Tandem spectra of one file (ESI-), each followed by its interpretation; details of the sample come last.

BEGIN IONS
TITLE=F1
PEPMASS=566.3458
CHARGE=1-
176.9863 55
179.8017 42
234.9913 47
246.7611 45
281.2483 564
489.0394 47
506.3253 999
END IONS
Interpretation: lysophosphatidylcholine; LPC 18:1; C26H52NO7P; [M+HCOO]-. Eluted at 155 s. CE 21.5.
Peaks:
  506.3253 C25H49NO7P- loss of C2H4O2
  281.2483 C18H33O2-

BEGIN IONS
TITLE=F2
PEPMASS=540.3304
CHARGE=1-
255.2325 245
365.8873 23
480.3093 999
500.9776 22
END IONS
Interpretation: LPC 16:0, C24H50NO7P, [M+HCOO]-; lysophosphatidylcholine by its class-specific fragments. Eluted at 137 s. CE 21.5.
Peaks:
  480.3093 C23H47NO7P- loss of C2H4O2
  255.2325 C16H31O2-

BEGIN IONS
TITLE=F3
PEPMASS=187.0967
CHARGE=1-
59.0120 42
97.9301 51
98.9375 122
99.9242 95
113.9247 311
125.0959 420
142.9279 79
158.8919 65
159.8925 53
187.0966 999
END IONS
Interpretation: No confident match or formula. Eluted at 146 s. CE 21.5.

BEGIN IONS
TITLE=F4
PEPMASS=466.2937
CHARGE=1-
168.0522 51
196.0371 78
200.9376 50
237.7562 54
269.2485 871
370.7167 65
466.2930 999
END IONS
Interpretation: [M-H]- of LPE 17:0, C22H46NO7P (rule-based lipid annotation). Eluted at 179 s. CE 21.5.
Peaks:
  466.2930 C22H45NO7P- precursor
  269.2485 C17H33O2- loss of C5H12NO5P
  196.0371 C5H11NO5P-

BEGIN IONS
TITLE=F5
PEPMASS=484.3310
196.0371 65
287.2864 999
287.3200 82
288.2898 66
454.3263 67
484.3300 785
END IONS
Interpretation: Not annotated. Eluted at 166 s. CE 21.5.

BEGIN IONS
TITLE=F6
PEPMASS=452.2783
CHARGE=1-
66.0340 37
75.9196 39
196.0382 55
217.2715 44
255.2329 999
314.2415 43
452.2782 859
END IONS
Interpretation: Level 3: LPE 16:0 | C21H44NO7P | [M-H]-. Eluted at 145 s. CE 21.5.
Peaks:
  452.2782 C21H43NO7P- precursor
  255.2329 C16H31O2- loss of C5H12NO5P
  196.0382 C5H11NO5P-

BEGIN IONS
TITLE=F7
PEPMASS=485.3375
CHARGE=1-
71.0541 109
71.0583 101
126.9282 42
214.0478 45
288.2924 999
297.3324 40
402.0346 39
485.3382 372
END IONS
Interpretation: No annotation. Eluted at 149 s. CE 21.5.

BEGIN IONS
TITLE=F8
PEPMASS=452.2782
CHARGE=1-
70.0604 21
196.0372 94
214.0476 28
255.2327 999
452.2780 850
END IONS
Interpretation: LPE 16:0, C21H44NO7P, [M-H]-; lysophosphatidylethanolamine by its class-specific fragments. Eluted at 156 s. CE 21.5.
Peaks:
  452.2780 C21H43NO7P- precursor
  255.2327 C16H31O2- loss of C5H12NO5P
  196.0372 C5H11NO5P-

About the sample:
Organism: Solanum lycopersicum
Instrument: Thermo Q Exactive Plus Orbitrap
Study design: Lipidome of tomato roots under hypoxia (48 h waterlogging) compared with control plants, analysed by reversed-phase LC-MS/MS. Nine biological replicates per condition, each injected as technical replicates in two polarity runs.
Strain: Moneymaker
Material: roots
Extract: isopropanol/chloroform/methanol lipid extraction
Treatment: hypoxia (48 h waterlogging)
Method: C30 reversed phase, negative mode
Project: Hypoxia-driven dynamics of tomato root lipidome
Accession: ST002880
